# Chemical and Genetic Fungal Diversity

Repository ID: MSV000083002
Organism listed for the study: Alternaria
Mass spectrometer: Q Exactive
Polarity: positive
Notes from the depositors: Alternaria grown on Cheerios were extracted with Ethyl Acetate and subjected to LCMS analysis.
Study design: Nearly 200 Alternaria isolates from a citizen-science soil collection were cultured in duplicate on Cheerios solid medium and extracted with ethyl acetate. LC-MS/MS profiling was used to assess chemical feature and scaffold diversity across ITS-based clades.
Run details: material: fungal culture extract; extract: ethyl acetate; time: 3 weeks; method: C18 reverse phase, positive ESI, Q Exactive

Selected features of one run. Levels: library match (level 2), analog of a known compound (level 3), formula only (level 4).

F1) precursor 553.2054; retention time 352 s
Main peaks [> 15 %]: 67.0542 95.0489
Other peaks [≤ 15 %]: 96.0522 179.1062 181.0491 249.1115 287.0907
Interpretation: C30H33O10+; most likely C30H32O10 as [M+H]+. No structure assigned. (p = 0.84).
Assigned peaks: 287.0907 = C16H15O5+; 249.1115 = C14H17O4+; 181.0491 = C9H9O4+; 179.1062 = C11H15O2+; 95.0489 = C6H7O+; 67.0542 = C5H7+

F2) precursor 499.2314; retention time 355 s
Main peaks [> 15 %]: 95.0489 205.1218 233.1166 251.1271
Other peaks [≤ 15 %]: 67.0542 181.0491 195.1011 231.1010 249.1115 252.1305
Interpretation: The ion is C28H35O8+. (p = 1.00).
Assigned peaks: 251.1271 = C14H19O4+; 249.1115 = C14H17O4+; 233.1166 = C14H17O3+; 231.1010 = C14H15O3+; 205.1218 = C13H17O2+; 195.1011 = C11H15O3+; 181.0491 = C9H9O4+; 95.0489 = C6H7O+; 67.0542 = C5H7+
Possible structures for C28H34O8 [M+H]+ (probability): Bisvertinol, CC=CC=CC(=O)C1=C(O)C2(C)C3C(C(=O)C=CC=CC)=C(O)C(C)=C(O)C3(C)OC2(O)C(C)(O)C1 (0.21); CC=CC=CC(O)=C1C(=O)C(C)=C(O)C2(C)OC3(O)C(C)(O)CC4=C(OC(C=CC)CC4=O)C3(C)C12 (0.08); other (0.71)

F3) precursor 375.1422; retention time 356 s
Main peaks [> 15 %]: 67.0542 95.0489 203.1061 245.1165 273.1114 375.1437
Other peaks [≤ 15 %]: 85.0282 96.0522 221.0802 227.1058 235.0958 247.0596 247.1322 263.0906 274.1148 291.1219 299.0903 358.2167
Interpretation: C20H23O7+; most likely C20H22O7 as [M+H]+. No structure assigned. (p = 0.94).
Assigned peaks: 375.1437 = precursor; 299.0903 = C17H15O5+ (loss of C3H8O2); 291.1219 = C16H19O5+ (loss of C4H4O2); 273.1114 = C16H17O4+; 263.0906 = C14H15O5+; 247.1322 = C15H19O3+; 247.0596 = C13H11O5+; 245.1165 = C15H17O3+; 235.0958 = C13H15O4+; 227.1058 = C15H15O2+; 221.0802 = C12H13O4+; 203.1061 = C13H15O2+; 95.0489 = C6H7O+; 85.0282 = C4H5O2+; 67.0542 = C5H7+

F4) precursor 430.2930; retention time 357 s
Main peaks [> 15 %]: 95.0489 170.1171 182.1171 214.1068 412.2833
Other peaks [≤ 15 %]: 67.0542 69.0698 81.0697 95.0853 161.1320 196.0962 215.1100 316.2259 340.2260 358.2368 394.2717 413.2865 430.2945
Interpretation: C26H39NO4, [M+H]+: CCC(C)c1c(O)c(C(=O)C2C3C(C)CC(C)CC3C=CC2C2(C)OC2C)c(O)n1C or an isomer (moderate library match).
Assigned peaks: 430.2945 = precursor; 412.2833 = C26H38NO3+ (loss of H2O); 394.2717 = C26H36NO2+ (loss of 2 H2O); 358.2368 = C22H32NO3+ (loss of C4H8O); 340.2260 = C22H30NO2+ (loss of C4H10O2); 316.2259 = C20H30NO2+; 214.1068 = C10H16NO4+; 196.0962 = C10H14NO3+; 182.1171 = C10H16NO2+; 170.1171 = C9H16NO2+; 161.1320 = C12H17+; 95.0853 = C7H11+; 81.0697 = C6H9+; 69.0698 = C5H9+

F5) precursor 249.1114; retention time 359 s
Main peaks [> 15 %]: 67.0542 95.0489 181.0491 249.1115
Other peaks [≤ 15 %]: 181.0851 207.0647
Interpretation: The ion is C14H17O4+. (p = 1.00).
Assigned peaks: 249.1115 = precursor; 207.0647 = C11H11O4+ (loss of C3H6); 181.0851 = C10H13O3+ (loss of C4H4O); 181.0491 = C9H9O4+ (loss of C5H8); 95.0489 = C6H7O+; 67.0542 = C5H7+

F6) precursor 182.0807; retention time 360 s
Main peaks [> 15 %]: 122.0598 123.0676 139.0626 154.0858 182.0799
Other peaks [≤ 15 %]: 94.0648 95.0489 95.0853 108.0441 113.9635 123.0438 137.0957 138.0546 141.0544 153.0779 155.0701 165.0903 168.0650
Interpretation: The ion is C9H12NO3+. Class: Benzene and substituted derivatives. (p = 1.00).
Assigned peaks: 182.0799 = precursor; 168.0650 = C8H10NO3+ (loss of CH2); 155.0701 = C8H11O3+ (loss of HCN); 154.0858 = C8H12NO2+ (loss of CO); 141.0544 = C7H9O3+ (loss of C2H3N); 139.0626 = C7H9NO2+•; 138.0546 = C7H8NO2+ (loss of C2H4O); 123.0676 = C7H9NO+•; 123.0438 = C7H7O2+ (loss of C2H5NO); 122.0598 = C7H8NO+ (loss of C2H4O2); 108.0441 = C6H6NO+ (loss of C3H6O2); 95.0853 = C7H11+ (loss of C2HNO3); 95.0489 = C6H7O+ (loss of C3H5NO2); 94.0648 = C6H8N+ (loss of C3H4O3)

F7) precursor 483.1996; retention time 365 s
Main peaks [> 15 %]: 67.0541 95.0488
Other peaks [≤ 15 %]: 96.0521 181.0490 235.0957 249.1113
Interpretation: The ion is C27H31O8+. (p = 0.98).
Assigned peaks: 249.1113 = C14H17O4+; 235.0957 = C13H15O4+; 181.0490 = C9H9O4+; 95.0488 = C6H7O+; 67.0541 = C5H7+

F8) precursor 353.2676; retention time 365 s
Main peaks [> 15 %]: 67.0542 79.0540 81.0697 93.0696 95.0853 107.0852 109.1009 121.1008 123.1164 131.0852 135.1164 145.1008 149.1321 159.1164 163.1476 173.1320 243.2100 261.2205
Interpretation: Lipid MG 18:3 (C21H36O4, [M+H]+); chains and positions are not fixed. (p = 0.93).
Assigned peaks: 261.2205 = C18H29O+ (loss of C3H8O3); 243.2100 = C18H27+; 173.1320 = C13H17+; 163.1476 = C12H19+; 159.1164 = C12H15+; 149.1321 = C11H17+; 145.1008 = C11H13+; 135.1164 = C10H15+; 131.0852 = C10H11+; 123.1164 = C9H15+; 121.1008 = C9H13+; 109.1009 = C8H13+; 107.0852 = C8H11+; 95.0853 = C7H11+; 93.0696 = C7H9+; 81.0697 = C6H9+; 79.0540 = C6H7+; 67.0542 = C5H7+
